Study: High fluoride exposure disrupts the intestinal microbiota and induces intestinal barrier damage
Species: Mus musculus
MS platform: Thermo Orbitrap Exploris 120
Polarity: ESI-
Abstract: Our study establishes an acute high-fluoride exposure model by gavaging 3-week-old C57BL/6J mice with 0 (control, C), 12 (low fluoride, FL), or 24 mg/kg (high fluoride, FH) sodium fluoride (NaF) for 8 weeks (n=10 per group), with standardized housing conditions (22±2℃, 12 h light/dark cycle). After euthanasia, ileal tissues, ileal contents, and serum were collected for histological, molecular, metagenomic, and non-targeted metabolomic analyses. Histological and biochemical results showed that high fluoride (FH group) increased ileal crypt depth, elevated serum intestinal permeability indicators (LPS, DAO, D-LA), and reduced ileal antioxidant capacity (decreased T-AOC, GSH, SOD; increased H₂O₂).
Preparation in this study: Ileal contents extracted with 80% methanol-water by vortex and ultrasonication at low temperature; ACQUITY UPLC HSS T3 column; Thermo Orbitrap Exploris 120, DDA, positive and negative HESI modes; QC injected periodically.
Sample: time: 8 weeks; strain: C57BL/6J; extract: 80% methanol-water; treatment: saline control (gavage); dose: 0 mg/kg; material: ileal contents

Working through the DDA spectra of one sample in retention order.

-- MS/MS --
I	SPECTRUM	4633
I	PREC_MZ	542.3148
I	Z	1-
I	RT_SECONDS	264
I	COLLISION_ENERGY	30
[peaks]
406.2951: 100% (C24H40NO4-)
496.3091: 43% (C27H46NO5S- (loss of CH2O2))
116.9282: 12%
498.3202: 12%
96.9597: 8% (HO4S-)
117.9283: 5%
407.2987: 5%
421.2744: 4%
506.1921: 3%
432.3076: 3%
297.1180: 3%
497.3094: 3%
61.9883: 3%
480.3138: 2%
The ion is C28H48NO7S-. Likely class: Steroids and steroid derivatives.

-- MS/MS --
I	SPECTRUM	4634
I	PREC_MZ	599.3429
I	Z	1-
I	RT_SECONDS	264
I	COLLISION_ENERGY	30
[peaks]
553.3373: 100% (C30H49O9- (loss of CH2O2))
391.2848: 7% (C24H39O4-)
554.3397: 5%
531.2999: 3%
The ion is C31H51O11-.

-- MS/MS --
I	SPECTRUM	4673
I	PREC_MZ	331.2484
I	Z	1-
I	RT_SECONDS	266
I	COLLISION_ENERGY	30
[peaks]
331.2478: 100% (C18H35O5- precursor)
313.2378: 2% (C18H33O4- (loss of H2O))
329.2335: 1%
Ion C18H35O5-, likely [M-H]- of C18H36O5; structure open. Likely class: Fatty Acyls.
Structure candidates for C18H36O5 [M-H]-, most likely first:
  Isophloionolic acid, O=C(O)CCCCCCCC(O)C(O)CCCCCCCCO: 14%
  O=C(O)CCCCCCCCC(O)C(O)CCCCCCCO (in silico): 3%
  not listed: 83%

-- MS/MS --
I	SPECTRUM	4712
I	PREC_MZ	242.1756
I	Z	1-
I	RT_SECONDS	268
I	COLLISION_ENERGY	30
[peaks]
242.1756: 100% (C13H24NO3- precursor)
225.1491: 35% (C13H21O3- (loss of NH3))
181.1595: 9% (C12H21O- (loss of CH3NO2))
224.1654: 2% (C13H22NO2- (loss of H2O))
134.8945: 2%
206.8236: 2%
198.1869: 1%
80.9649: 1%
225.1908: 1%
226.1512: 1%
79.9572: 1%
219.2452: 1%
Ion C13H24NO3-, likely [M-H]- of C13H25NO3; structure open.
Structure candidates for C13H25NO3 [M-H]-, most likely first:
  13-amino-13-oxotridecanoic acid, NC(=O)CCCCCCCCCCCC(=O)O (in silico): 17%
  not listed: 83%

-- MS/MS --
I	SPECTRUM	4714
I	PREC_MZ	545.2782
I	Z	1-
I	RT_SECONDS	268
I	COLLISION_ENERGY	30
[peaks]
545.2767: 100% (C27H45O9S- precursor)
96.9599: 1% (HO4S-)
465.3228: 1%
Ion C27H45O9S-, likely [M-H]- of C27H46O9S; structure open. Likely class: Steroids and steroid derivatives.
Structure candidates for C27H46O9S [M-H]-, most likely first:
  COC1OC(OC)C(O)(CCC2C(=COS(=O)(=O)O)CCC3C2(C)CCC2C(C)(C)CCCC23C)C1O: 16%
  not listed: 84%

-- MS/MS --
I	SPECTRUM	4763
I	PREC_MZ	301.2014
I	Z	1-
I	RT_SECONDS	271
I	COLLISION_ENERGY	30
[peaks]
301.2013: 100% (C16H29O5- precursor)
283.1910: 25% (C16H27O4- (loss of H2O))
265.1806: 8% (C16H25O3- (loss of 2 H2O))
221.1909: 4% (C15H25O- (loss of CH4O4))
79.9575: 2%
239.2011: 2% (C15H27O2- (loss of CH2O3))
244.0403: 1%
80.9650: 1%
284.1959: 1%
257.2099: 1%
136.8924: 1%
96.9602: 1%
Ion C16H29O5-, likely [M-H]- of C16H30O5; structure open. Likely class: Fatty Acyls.
Structure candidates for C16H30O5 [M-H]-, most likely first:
  5-hydroxyhexadecanedioic acid, O=C(O)CCCCCCCCCCC(O)CCCC(=O)O: 10%
  4-hydroxyhexadecanedioic acid, O=C(O)CCCCCCCCCCCC(O)CCC(=O)O: 4%
  xi-8-Hydroxyhexadecanedioic acid, O=C(O)CCCCCCCC(O)CCCCCCC(=O)O: 4%
  O=C(O)CCCCCCCCCC(O)CCCCC(=O)O (in silico): 4%
  xi-7-Hydroxyhexadecanedioic acid, O=C(O)CCCCCCCCC(O)CCCCCC(=O)O: 3%
  not listed: 75%

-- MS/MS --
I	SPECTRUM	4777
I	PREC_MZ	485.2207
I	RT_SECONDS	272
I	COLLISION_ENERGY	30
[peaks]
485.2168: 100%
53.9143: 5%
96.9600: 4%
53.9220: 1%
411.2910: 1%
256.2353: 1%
No confident match or formula.

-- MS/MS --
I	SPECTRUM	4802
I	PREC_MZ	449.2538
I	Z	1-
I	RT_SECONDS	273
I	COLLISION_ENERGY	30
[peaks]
403.2479: 100% (C24H35O5- (loss of CH2O2))
404.2509: 3%
The ion is C25H37O7-. Likely class: Steroids and steroid derivatives.

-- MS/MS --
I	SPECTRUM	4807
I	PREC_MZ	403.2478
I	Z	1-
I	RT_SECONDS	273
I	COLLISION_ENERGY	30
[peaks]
403.2472: 100% (C24H35O5- precursor)
385.2377: 3% (C24H33O4- (loss of H2O))
341.2475: 2% (C23H33O2- (loss of CH2O3))
123.0812: 1% (C8H11O-)
359.2175: 1%
Ion C24H35O5-, likely [M-H]- of C24H36O5; structure open.
Structure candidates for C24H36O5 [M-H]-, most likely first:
  7alpha,12alpha-dihydroxy-3-oxochol-4-en-24-oate, CC(CCC(=O)O)C1CCC2C3C(O)CC4=CC(=O)CCC4(C)C3CC(O)C12C: 10%
  C=C1C(=CC=C2CCCC3(C)C2CCC3C(C)CC(O)C(=O)O)CC(O)CC1O: 10%
  3alpha,11-Dihydroxy-12-oxo-5beta-chol-9(11)-en-24-oic Acid, CC(CCC(=O)O)C1CCC2C3CCC4CC(O)CCC4(C)C3=C(O)C(=O)C12C: 8%
  CC(CCC(=O)O)C1CC(=O)C2=C3CCC4CC(O)CCC4(C)C3CC(O)C21C: 7%
  3alpha-Hydroxy-1,7-dioxo-5beta-cholan-24-oic Acid, CC(CCC(=O)O)C1CCC2C3C(=O)CC4CC(O)CC(=O)C4(C)C3CCC12C: 5%
  not listed: 60%

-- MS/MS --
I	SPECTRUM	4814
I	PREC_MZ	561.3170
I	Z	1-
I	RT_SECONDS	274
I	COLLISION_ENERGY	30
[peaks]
561.3166: 100% (C30H45N2O8- precursor)
154.0143: 24% (C6H4NO4-)
406.2948: 6% (C24H40NO4-)
110.0245: 2% (C5H4NO2-)
100.9336: 1%
351.0599: 1%
113.0245: 1% (C5H5O3-)
193.0362: 1%
80.9655: 1%
388.2887: 1%
The ion is C30H45N2O8-. Likely class: Steroids and steroid derivatives.

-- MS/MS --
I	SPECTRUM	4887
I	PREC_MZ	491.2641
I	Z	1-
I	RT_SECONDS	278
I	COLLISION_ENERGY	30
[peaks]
87.0086: 100% (C3H3O3-)
175.0245: 34% (C6H7O6-)
103.0399: 19% (C4H7O3-)
73.0294: 18% (C3H5O2-)
85.0294: 16% (C4H5O2-)
115.0035: 15% (C4H3O4-)
157.0140: 14% (C6H5O5-)
113.0244: 9% (C5H5O3-)
59.0137: 4%
433.2599: 3%
129.0191: 3%
95.0137: 3%
96.9599: 2%
152.9958: 2%
Level 4: C27H40O8 | [M-H]-.

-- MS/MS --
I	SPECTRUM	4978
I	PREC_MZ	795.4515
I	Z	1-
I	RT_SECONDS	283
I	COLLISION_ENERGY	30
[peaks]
795.4493: 100% (C42H67O14- precursor)
615.3901: 1% (C36H55O8-)
89.0242: 1% (C3H5O3-)
101.0242: 1% (C4H5O3-)
157.0140: 1% (C6H5O5-)
113.0242: 1% (C5H5O3-)
85.0293: 1% (C4H5O2-)
119.0348: 1% (C4H7O4-)
161.0453: 1% (C6H9O5-)
99.0085: 1% (C4H3O3-)
Ion C42H67O14-, likely [M-H]- of C42H68O14; structure open.
Structure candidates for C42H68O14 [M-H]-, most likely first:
  Soyasaponin III, CC1(C)CC(O)C2(C)CCC3(C)C(=CCC4C5(C)CCC(OC6OC(C(=O)O)C(O)C(O)C6OC6OC(CO)C(O)C(O)C6O)C(C)(CO)C5CCC43C)C2C1: 30%
  CC1(C)CCC2(CO)C(O)CC3(C)C(=CCC4C5(C)CCC(OC6OC(C(=O)O)C(O)C(O)C6OC6OC(CO)C(O)C(O)C6O)C(C)(C)C5CCC43C)C2C1: 5%
  CC1(C)CCC2(CO)C(O)CC3(C)C(=CCC4C5(C)CCC(OC6OC(C(=O)O)C(O)C(OC7OC(CO)C(O)C(O)C7O)C6O)C(C)(C)C5CCC43C)C2C1: 4%
  not listed: 61%

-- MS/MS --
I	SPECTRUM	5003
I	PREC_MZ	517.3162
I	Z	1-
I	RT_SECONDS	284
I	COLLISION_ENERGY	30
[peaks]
471.3109: 100% (C29H43O5- (loss of CH2O2))
379.2643: 6% (C26H35O2-)
455.2758: 4%
472.3167: 3%
Tentative composition C30H45O7-.

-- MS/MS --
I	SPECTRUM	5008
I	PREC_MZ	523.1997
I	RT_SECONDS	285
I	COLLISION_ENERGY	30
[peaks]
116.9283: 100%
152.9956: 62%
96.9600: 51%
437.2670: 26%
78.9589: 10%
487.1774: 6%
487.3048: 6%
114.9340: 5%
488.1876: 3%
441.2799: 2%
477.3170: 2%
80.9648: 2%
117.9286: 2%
No annotation.

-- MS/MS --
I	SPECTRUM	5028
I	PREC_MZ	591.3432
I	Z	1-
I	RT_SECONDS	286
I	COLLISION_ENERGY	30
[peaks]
591.3430: 100% (C35H47N2O6- precursor)
203.0822: 10% (C11H11N2O2-)
462.2847: 6% (C26H40NO6-)
547.3528: 1% (C34H47N2O4- (loss of CO2))
116.9285: 1%
74.0247: 1% (C2H4NO2-)
512.2670: 1%
Ion C35H47N2O6-, likely [M-H]- of C35H48N2O6; structure open. Likely class: Steroids and steroid derivatives.
Structure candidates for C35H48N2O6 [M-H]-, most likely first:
  CC(CCC(=O)NC(Cc1c[nH]c2ccccc12)C(=O)O)C1CCC2C3C(O)CC4CC(O)CCC4(C)C3CC(=O)C12C (in silico): 10%
  CC(CCC(=O)NC(Cc1c[nH]c2ccccc12)C(=O)O)C1CCC2C3C(=O)C(O)C4CC(O)CCC4(C)C3CCC12C (in silico): 3%
  not listed: 87%

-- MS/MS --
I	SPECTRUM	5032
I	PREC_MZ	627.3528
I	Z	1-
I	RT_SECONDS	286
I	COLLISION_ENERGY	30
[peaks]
221.0815: 100% (C12H13O4-)
591.3425: 22%
177.0918: 14% (C11H13O2-)
71.0502: 8% (C4H7O-)
149.0973: 7% (C10H13O-)
69.0345: 5% (C4H5O-)
121.0294: 4% (C7H5O2-)
116.9280: 3%
405.2635: 3%
134.0370: 2%
563.1130: 2%
147.0085: 2%
592.3457: 2%
Ion C36H51O9-; neutral C36H52O9, RDBE 11; structure open.

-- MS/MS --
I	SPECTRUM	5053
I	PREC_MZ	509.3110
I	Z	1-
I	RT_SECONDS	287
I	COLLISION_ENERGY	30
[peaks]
463.3054: 100% (C27H43O6- (loss of CH2O2))
281.2477: 20% (C18H33O2-)
305.1239: 12% (C13H21O8-)
427.2853: 6% (C27H39O4- (loss of CH6O4))
96.9600: 4%
464.3073: 4%
417.2990: 3%
152.9959: 3%
80.9650: 2%
The ion is C28H45O8-. Likely class: Steroids and steroid derivatives.

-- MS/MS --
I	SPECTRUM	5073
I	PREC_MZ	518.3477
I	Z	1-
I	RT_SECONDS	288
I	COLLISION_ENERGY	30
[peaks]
518.3477: 100% (C30H48NO6- precursor)
130.0871: 8% (C6H12NO2-)
472.3148: 1%
Ion C30H48NO6-, likely [M-H]- of C30H49NO6; structure open. Likely class: Steroids and steroid derivatives.

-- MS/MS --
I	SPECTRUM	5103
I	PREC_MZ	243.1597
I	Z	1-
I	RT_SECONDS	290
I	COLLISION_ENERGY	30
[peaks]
243.1595: 100% (C13H23O4- precursor)
225.1492: 68% (C13H21O3- (loss of H2O))
181.1594: 14% (C12H21O- (loss of CH2O3))
79.9571: 2%
80.9651: 2%
204.0260: 2%
96.9598: 2%
204.0914: 2%
226.1535: 2%
The ion is C13H23O4-.

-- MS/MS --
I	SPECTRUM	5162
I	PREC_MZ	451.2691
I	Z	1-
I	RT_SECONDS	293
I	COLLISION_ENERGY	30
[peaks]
405.2636: 100% (C24H37O5- (loss of CH2O2))
423.2742: 9% (C24H39O6- (loss of CO))
406.2662: 4%
The ion is C25H39O7-. Likely class: Steroids and steroid derivatives.

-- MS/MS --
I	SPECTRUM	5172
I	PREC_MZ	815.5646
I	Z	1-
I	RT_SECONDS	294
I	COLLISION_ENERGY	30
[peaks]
407.2785: 100% (C24H39O5-)
408.2816: 42%
The ion is C48H79O10-. Likely class: Steroids and steroid derivatives.

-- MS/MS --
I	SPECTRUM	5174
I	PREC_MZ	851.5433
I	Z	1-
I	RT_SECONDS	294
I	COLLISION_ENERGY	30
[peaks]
407.2793: 100% (C24H39O5-)
443.2560: 49% (C24H40ClO5-)
408.2853: 6%
444.2589: 3%
The ion is C48H80ClO10-. This ion alone may not settle the call.

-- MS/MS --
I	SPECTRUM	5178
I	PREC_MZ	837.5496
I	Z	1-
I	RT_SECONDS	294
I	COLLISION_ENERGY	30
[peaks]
837.5463: 100% (C48H78NaO10- precursor)
407.2791: 9% (C24H39O5-)
93.0631: 4%
429.2609: 3% (C24H38NaO5-)
93.0549: 1% (C3H9O3-)
The ion is C48H78NaO10-. This ion alone may not settle the call.

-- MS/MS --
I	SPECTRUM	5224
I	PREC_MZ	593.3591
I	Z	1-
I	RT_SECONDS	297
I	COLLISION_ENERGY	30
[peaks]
593.3576: 100% (C35H49N2O6- precursor)
203.0823: 11% (C11H11N2O2-)
464.3009: 6% (C26H42NO6-)
65.9299: 4%
549.3683: 1% (C34H49N2O4- (loss of CO2))
514.2835: 1% (C32H38N2O4-•)
74.0245: 1% (C2H4NO2-)
Trp-CA, CC(CCC(=O)NC(Cc1c[nH]c2ccccc12)C(=O)O)C1CCC2C3C(O)CC4CC(O)CCC4(C)C3CC(O)C12C or a close isomer (C35H50N2O6, [M-H]-). Likely class: Steroids and steroid derivatives.
Structure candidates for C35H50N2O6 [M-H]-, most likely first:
  Trp-CA, CC(CCC(=O)NC(Cc1c[nH]c2ccccc12)C(=O)O)C1CCC2C3C(O)CC4CC(O)CCC4(C)C3CC(O)C12C: 20%
  CC(CCC(=O)n1cc(CC(N)C(=O)O)c2ccccc21)C1CCC2C3C(O)CC4CC(O)CCC4(C)C3CC(O)C12C: 4%
  CC(CCC(=O)NC(Cc1c[nH]c2ccccc12)C(=O)O)C1C(O)CC2C3C(O)CC4CC(O)CCC4(C)C3CCC21C (in silico): 3%
  not listed: 73%

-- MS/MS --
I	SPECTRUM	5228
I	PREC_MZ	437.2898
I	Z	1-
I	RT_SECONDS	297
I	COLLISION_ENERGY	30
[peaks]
391.2837: 100% (C24H39O4- (loss of CH2O2))
392.2880: 4%
152.9955: 2%
The ion is C25H41O6-.

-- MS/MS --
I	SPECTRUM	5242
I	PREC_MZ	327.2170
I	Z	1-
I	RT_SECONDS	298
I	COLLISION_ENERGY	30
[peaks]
327.2167: 100% (C18H31O5- precursor)
309.2063: 36% (C18H29O4- (loss of H2O))
265.2167: 11% (C17H29O2- (loss of CH2O3))
247.2062: 8% (C17H27O- (loss of CH4O4))
291.1961: 4% (C18H27O3- (loss of 2 H2O))
283.2266: 1%
Ion C18H31O5-, likely [M-H]- of C18H32O5; structure open.

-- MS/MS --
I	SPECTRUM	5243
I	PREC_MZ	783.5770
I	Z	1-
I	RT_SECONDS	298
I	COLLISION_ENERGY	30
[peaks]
391.2838: 100% (C24H39O4-)
392.2875: 5%
The ion is C48H79O8-.

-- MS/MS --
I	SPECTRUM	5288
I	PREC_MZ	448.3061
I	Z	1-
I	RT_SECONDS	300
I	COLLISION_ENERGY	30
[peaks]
448.3062: 100% (C26H42NO5- precursor)
74.0246: 6% (C2H4NO2-)
403.2467: 1%
61.9883: 1%
404.3156: 1% (C25H42NO3- (loss of CO2))
152.9959: 1%
124.0074: 1%
116.9282: 1%
The ion is C26H42NO5-. Likely class: Steroids and steroid derivatives.

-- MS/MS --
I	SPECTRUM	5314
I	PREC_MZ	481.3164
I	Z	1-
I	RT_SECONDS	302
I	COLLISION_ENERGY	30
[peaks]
435.3106: 100% (C26H43O5- (loss of CH2O2))
436.3127: 6%
96.9599: 5%
284.2679: 5%
417.3029: 3%
453.3245: 3%
152.9964: 2%
The ion is C27H45O7-. Likely class: Steroids and steroid derivatives.
